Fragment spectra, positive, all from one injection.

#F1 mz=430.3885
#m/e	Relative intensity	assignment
57.0708	95	C4H9+
59.0503	46	C3H7O+
59.0612	151
69.0709	47	C5H9+
71.0863	90	C5H11+
81.0705	37	C6H9+
85.0654	198	C5H9O+
85.1022	48	C6H13+
91.9340	49
98.0969	327	C6H12N+
116.1071	73	C6H14NO+
132.9912	51
140.1761	35
156.1383	204	C9H18NO+
163.0277	43
174.1489	927	C9H20NO2+
297.2792	319	C19H37O2+
413.3299	55
430.3905	999	C25H52NO4+ (precursor)
Likely formula C25H51NO4 ([M+H]+, ion C25H52NO4+). Likely class: Fatty Acyls. Confidence 0.96. It comes off at 6.7 min.
Ranked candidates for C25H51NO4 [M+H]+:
  19% CCCCCCCCCCCCCCCC(=O)OC(C)CN(CC(C)O)CC(C)O (in silico)
  81% something else

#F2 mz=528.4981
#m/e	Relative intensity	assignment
55.0551	40
57.0708	872	C4H9+
59.0613	218
69.0707	31
71.0863	999	C5H11+
72.0896	33
81.0704	26
83.0499	80	C5H7O+
83.0864	22
85.1019	721	C6H13+
91.9319	150
99.1173	75	C7H15+
101.0603	379	C5H9O2+
111.0447	321	C6H7O2+
113.1330	27
127.1487	39
129.0549	392	C6H9O3+
147.0652	320	C6H11O4+
311.2583	417
312.2619	33
329.2694	189	C19H37O4+
341.2350	38
511.4738	240	C32H63O4+ loss of NH3
512.4755	29
Likely formula C32H62O4 ([M+NH4]+, ion C32H66NO4+). Confidence 0.99. It comes off at 6.7 min.
Ranked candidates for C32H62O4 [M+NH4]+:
  23% bis(11-methyldodecyl) hexanedioate, CC(C)CCCCCCCCCCOC(=O)CCCCC(=O)OCCCCCCCCCCC(C)C
  6% ditridecyl hexanedioate, CCCCCCCCCCCCCOC(=O)CCCCC(=O)OCCCCCCCCCCCCC
  5% bis(3-butylnonyl) hexanedioate, CCCCCCC(CCCC)CCOC(=O)CCCCC(=O)OCCC(CCCC)CCCCCC
  66% something else

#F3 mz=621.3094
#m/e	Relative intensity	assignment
57.0708	479	C4H9+
83.0498	99	C5H7O+
91.9300	96
141.0699	96	C11H9+
147.0209	106	C5H8O3P+
147.1169	172	C11H15+
159.0805	142	C11H11O+
175.0160	87	C6H8O4P+
184.0742	86
193.0412	54
215.1434	180	C15H19O+
223.0520	999
224.0548	100
241.0623	185	C11H14O4P+
243.1741	53	C17H23O+
244.9981	44	C5H11O7P2+
271.2061	223	C19H27O+
279.1143	477
297.1250	107	C15H22O4P+
335.1770	196
397.0603	106	C17H19O7P2+
433.1540	116	C19H31O7P2+
442.2573	43
453.1219	299	C21H27O7P2+
509.1859	538	C25H35O7P2+
510.1914	130
565.2475	340	C29H43O7P2+ loss of C4H8
621.3111	657	C33H51O7P2+ (precursor)
The ion is C33H51O7P2+. Confidence 0.98. It comes off at 6.8 min.

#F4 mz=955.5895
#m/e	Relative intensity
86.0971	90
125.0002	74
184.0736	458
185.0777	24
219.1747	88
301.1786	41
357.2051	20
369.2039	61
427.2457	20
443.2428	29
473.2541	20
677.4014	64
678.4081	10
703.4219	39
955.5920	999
Not annotated. It comes off at 6.7 min.

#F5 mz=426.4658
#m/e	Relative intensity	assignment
57.0708	122	C4H9+
59.0613	79
62.0610	82	C2H8NO+
71.0863	106	C5H11+
76.9895	21
85.1019	75	C6H13+
88.1128	284	C5H14N+
89.1161	41
91.9324	70
101.0603	43
111.0445	24
129.0550	23
164.9191	22
212.2379	100	C14H30N+
224.2193	21
230.2479	999	C14H32NO+
231.2511	126
242.0874	20
426.4677	880	C28H60NO+ (precursor)
The ion is C28H60NO+. Confidence 0.94. It comes off at 7.0 min.

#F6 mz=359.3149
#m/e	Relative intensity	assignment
55.0551	71	C4H7+
57.0344	41	C3H5O+
57.0708	557	C4H9+
67.0551	225	C5H7+
69.0706	177	C5H9+
71.0863	725	C5H11+
75.0448	40	C3H7O2+
81.0706	359	C6H9+
83.0863	235	C6H11+
85.1019	409	C6H13+
91.9282	22
91.9341	37
95.0862	539	C7H11+
97.1018	238	C7H13+
109.1017	300	C8H13+
111.1175	133	C8H15+
123.1171	120	C9H15+
137.1326	73	C10H17+
163.0753	79
249.2585	53	C18H33+
267.2685	310	C18H35O+ loss of C3H8O3
285.2792	105	C18H37O2+ loss of C3H6O2
341.3053	999	C21H41O3+ loss of H2O
342.3082	117
Lipid MG 18:0 (C21H42O4, [M+H]+), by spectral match. It comes off at 6.9 min.

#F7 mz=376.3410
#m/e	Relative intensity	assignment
57.0708	342
59.0614	29
67.0550	73
69.0708	65
71.0863	356	C5H11+
75.0450	33
81.0706	186	C6H9+
82.9458	26
83.0863	188	C6H11+
85.1018	187	C6H13+
91.9298	32
95.0861	314	C7H11+
97.1019	155	C7H13+
109.1015	143	C8H13+
123.1172	60	C9H15+
147.9881	29
160.9748	30
267.2681	259
285.2789	30	C18H37O2+ loss of C3H9NO2
341.3053	999	C21H41O3+ loss of H2O + NH3
342.3101	109
359.3143	109
Tentative: MG 18:0 (C21H42O4, [M+NH4]+). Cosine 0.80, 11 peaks. It comes off at 6.9 min.

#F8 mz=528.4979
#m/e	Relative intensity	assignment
55.0551	25
57.0708	707	C4H9+
59.0612	96
69.0706	27
71.0863	999	C5H11+
72.0896	24
83.0499	32
85.1019	705	C6H13+
91.9327	150
99.1175	44	C7H15+
101.0603	355	C5H9O2+
111.0445	320	C6H7O2+
113.1331	78	C8H17+
125.1328	20
129.0549	513	C6H9O3+
147.0654	424	C6H11O4+
311.2587	448
312.2607	48
329.2694	181	C19H37O4+
435.7204	23
511.4732	337	C32H63O4+ loss of NH3
512.4757	27
Likely formula C32H62O4 ([M+NH4]+, ion C32H66NO4+). Likely class: Fatty Acyls. Confidence 0.99. It comes off at 6.9 min.
Ranked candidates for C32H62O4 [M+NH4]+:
  23% bis(11-methyldodecyl) hexanedioate, CC(C)CCCCCCCCCCOC(=O)CCCCC(=O)OCCCCCCCCCCC(C)C
  6% ditridecyl hexanedioate, CCCCCCCCCCCCCOC(=O)CCCCC(=O)OCCCCCCCCCCCCC
  5% bis(3-butylnonyl) hexanedioate, CCCCCCC(CCCC)CCOC(=O)CCCCC(=O)OCCC(CCCC)CCCCCC
  66% something else

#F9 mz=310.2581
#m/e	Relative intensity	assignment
57.0708	115	C4H9+
59.0501	402	C3H7O+
69.0706	23
75.0448	22
87.0447	103	C4H7O2+
91.9300	58
101.0967	54	C6H13O+
103.0759	999	C5H11O2+
104.0785	25
119.0709	22
131.1073	171	C7H15O2+
175.1331	58
209.1171	103
237.1127	113
Likely formula C15H32O5 ([M+NH4]+, ion C15H36NO5+). Confidence 0.97. It comes off at 7.0 min.
Ranked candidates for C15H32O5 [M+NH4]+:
  19% CCCCOCCOCCOCOCCOCCCC (in silico)
  81% something else

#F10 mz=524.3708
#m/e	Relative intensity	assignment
59.0612	64
60.0817	71	C3H10N+
71.0738	20
71.0864	27
86.0971	273	C5H12N+
104.1075	674	C5H14NO+
125.0002	107	C2H6O4P+
184.0736	999
185.0773	24
506.3622	54	C26H53NO6P+ loss of H2O
524.3712	391	C26H55NO7P+ (precursor)
lysophosphatidylcholine; LPC 18:0; C26H54NO7P; [M+H]+. The spectrum gives chain length, not branching or attachment site. It comes off at 6.8 min.

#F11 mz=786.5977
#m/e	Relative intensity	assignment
60.0817	33
86.0972	175	C5H12N+
125.0001	113	C2H6O4P+
161.0295	86
184.0736	999
185.0772	38
361.2795	33
427.2914	20
786.6005	70	C44H85NO8P+ (precursor)
Fragments are those of a phosphatidylcholine. Mass fits PC 36:2, C44H84NO8P, as [M+H]+. Only the total of carbons and double bonds is known. It comes off at 6.9 min.

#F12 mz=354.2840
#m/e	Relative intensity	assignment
59.0500	208	C3H7O+
87.0448	114	C4H7O2+
89.0603	26
101.0967	29
103.0759	999	C5H11O2+
104.0792	25
119.0707	34
163.1330	34
175.1331	69	C9H19O3+
354.2852	27	C17H40NO6+ (precursor)
Likely formula C17H36O6 ([M+NH4]+, ion C17H40NO6+). Likely class: Organooxygen compounds. Confidence 0.95. It comes off at 6.9 min.
Ranked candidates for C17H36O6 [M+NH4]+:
  42% CCCCOCCOCCOCOCCOCCOCCCC
  58% something else

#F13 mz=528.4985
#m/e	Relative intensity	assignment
55.0551	28
57.0708	698	C4H9+
58.0740	22
59.0612	130
71.0863	999	C5H11+
72.0899	24
73.0293	25
85.1019	730	C6H13+
88.1128	36
91.9318	228
99.1174	54	C7H15+
101.0604	379	C5H9O2+
111.0447	341	C6H7O2+
113.1327	52	C8H17+
127.1483	41	C9H19+
129.0549	532	C6H9O3+
147.0652	363	C6H11O4+
311.2588	560
312.2603	82
329.2695	217	C19H37O4+
511.4724	302	C32H63O4+ loss of NH3
512.4738	37
Likely formula C32H62O4 ([M+NH4]+, ion C32H66NO4+). Likely class: Fatty Acyls. Confidence 0.99. It comes off at 7.1 min.
Ranked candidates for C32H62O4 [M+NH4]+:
  23% bis(11-methyldodecyl) hexanedioate, CC(C)CCCCCCCCCCOC(=O)CCCCC(=O)OCCCCCCCCCCC(C)C
  6% ditridecyl hexanedioate, CCCCCCCCCCCCCOC(=O)CCCCC(=O)OCCCCCCCCCCCCC
  5% bis(3-butylnonyl) hexanedioate, CCCCCCC(CCCC)CCOC(=O)CCCCC(=O)OCCC(CCCC)CCCCCC
  66% something else

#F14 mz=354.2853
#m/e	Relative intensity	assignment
57.0708	20
59.0500	209	C3H7O+
87.0448	106	C4H7O2+
89.0603	23
101.0966	30
103.0759	999	C5H11O2+
104.0793	25
119.0707	35
163.1331	30
175.1331	65	C9H19O3+
354.2849	29	C17H40NO6+ (precursor)
Likely formula C17H36O6 ([M+NH4]+, ion C17H40NO6+). Confidence 0.95. It comes off at 6.8 min.
Ranked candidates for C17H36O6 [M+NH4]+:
  42% CCCCOCCOCCOCOCCOCCOCCCC
  58% something else

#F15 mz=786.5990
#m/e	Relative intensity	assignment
59.0613	45
86.0972	159	C5H12N+
91.9288	142
91.9350	82
125.0002	63	C2H6O4P+
184.0738	999
185.0772	41
215.2723	25
301.8259	29
491.0707	29
786.6057	46	C44H85NO8P+ (precursor)
[M+H]+ of PC 36:2, C44H84NO8P (rule-based lipid annotation). Sum composition; the individual chains are not resolved. It comes off at 7.1 min.

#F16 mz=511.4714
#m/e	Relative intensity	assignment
55.0550	75	C4H7+
57.0708	657	C4H9+
59.0611	28
69.0705	35
71.0863	999	C5H11+
83.0497	79	C5H7O+
83.0862	22
85.1019	615	C6H13+
91.9311	96
97.1017	23
99.1173	98	C7H15+
101.0603	322	C5H9O2+
104.1077	140
111.0446	299	C6H7O2+
113.1328	33
127.1482	21
129.0549	412	C6H9O3+
147.0652	311	C6H11O4+
184.9510	124
311.2579	205	C19H35O3+
329.2678	58	C19H37O4+
451.2063	22
The ion is C32H63O4+. Confidence 0.99. It comes off at 6.8 min.

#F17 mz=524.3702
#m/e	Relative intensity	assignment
57.0707	34
60.0816	70	C3H10N+
71.0863	37
86.0971	260	C5H12N+
91.9290	35
104.1076	751	C5H14NO+
125.0001	110	C2H6O4P+
164.9207	34
184.0736	999
465.2516	35
479.2682	38
506.3633	57	C26H53NO6P+ loss of H2O
524.3713	474	C26H55NO7P+ (precursor)
[M+H]+ of LPC 18:0, C26H54NO7P (rule-based lipid annotation). Branching and the place of the chain on the backbone are not determined. It comes off at 6.9 min.

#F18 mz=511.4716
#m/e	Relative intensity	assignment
55.0551	64	C4H7+
57.0708	712	C4H9+
59.0612	131
71.0863	999	C5H11+
73.0292	36
83.0500	65	C5H7O+
85.1019	618	C6H13+
89.0605	27
91.9317	86
97.0266	21
97.1017	25
99.1177	99	C7H15+
101.0603	341	C5H9O2+
111.0446	291	C6H7O2+
113.1328	77	C8H17+
127.1489	22
129.0549	366	C6H9O3+
147.0655	344	C6H11O4+
311.2580	312	C19H35O3+
329.2691	77	C19H37O4+
465.2481	203
466.2535	25
511.4736	21	C32H63O4+ (precursor)
The ion is C32H63O4+. Likely class: Fatty Acyls. Confidence 0.99. It comes off at 7.0 min.

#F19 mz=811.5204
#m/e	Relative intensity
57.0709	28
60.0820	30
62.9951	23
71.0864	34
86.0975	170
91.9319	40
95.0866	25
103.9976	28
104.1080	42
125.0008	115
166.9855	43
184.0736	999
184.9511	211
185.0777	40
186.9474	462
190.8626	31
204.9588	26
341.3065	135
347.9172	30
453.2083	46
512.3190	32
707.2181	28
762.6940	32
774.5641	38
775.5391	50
Unassigned. It comes off at 6.8 min.

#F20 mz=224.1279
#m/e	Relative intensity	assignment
57.0709	11
58.0660	108	C3H8N+
60.0816	106	C3H10N+
73.0290	23	C3H5O2+
79.0549	116	C6H7+
80.9486	11
87.1219	10
91.0550	70	C7H7+
91.9282	23
91.9341	37
93.0705	480	C7H9+
94.0740	13
99.9298	12
102.1287	18
119.0499	44	C8H7O+
121.0653	208	C8H9O+
149.0234	103
150.0277	16
164.9205	14
165.0549	407	C9H9O3+ loss of C3H9N
166.0662	18
183.0918	52
224.1281	999	C12H18NO3+ (precursor)
The ion is C12H18NO3+. Confidence 1.00. It comes off at 7.0 min.

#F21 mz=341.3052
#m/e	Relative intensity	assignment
55.0552	18	C4H7+
57.0344	109	C3H5O+
57.0708	314	C4H9+
58.0743	10
67.0549	77	C5H7+
69.0707	79	C5H9+
71.0863	301	C5H11+
81.0706	100	C6H9+
83.0863	100	C6H11+
85.1018	200	C6H13+
91.9328	75
95.0862	175	C7H11+
97.0654	11
97.1017	79	C7H13+
103.0757	11
109.1018	91	C8H13+
111.1174	16	C8H15+
123.1168	24	C9H15+
137.1328	13	C10H17+
267.2679	18	C18H35O+ loss of C3H6O2
285.2802	24	C18H37O2+ loss of C3H4O
299.2572	25	C18H35O3+ loss of C3H6
301.1423	41
341.3055	999	C21H41O3+ (precursor)
The ion is C21H41O3+. Likely class: Glycerolipids. Possibly formed in the source. Confidence 1.00. It comes off at 6.8 min.

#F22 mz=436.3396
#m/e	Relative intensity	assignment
57.0708	69	C4H9+
70.9916	34
70.9956	32
71.0863	255	C5H11+
73.0292	79	C3H5O2+
85.1022	47	C6H13+
88.1130	67
89.0303	41
89.0605	73
91.9334	89
133.0862	44
149.0235	999	C8H5O3+
167.0334	159	C8H7O4+
279.1603	46	C16H23O4+
292.8905	39
389.7126	48
391.2873	45	C24H39O4+ loss of C2H7N
391.3408	65
The ion is C26H46NO4+. Confidence 0.98. It comes off at 7.0 min.

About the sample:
Species: Homo sapiens
Mass spectrometer: Q-Exactive
Preparation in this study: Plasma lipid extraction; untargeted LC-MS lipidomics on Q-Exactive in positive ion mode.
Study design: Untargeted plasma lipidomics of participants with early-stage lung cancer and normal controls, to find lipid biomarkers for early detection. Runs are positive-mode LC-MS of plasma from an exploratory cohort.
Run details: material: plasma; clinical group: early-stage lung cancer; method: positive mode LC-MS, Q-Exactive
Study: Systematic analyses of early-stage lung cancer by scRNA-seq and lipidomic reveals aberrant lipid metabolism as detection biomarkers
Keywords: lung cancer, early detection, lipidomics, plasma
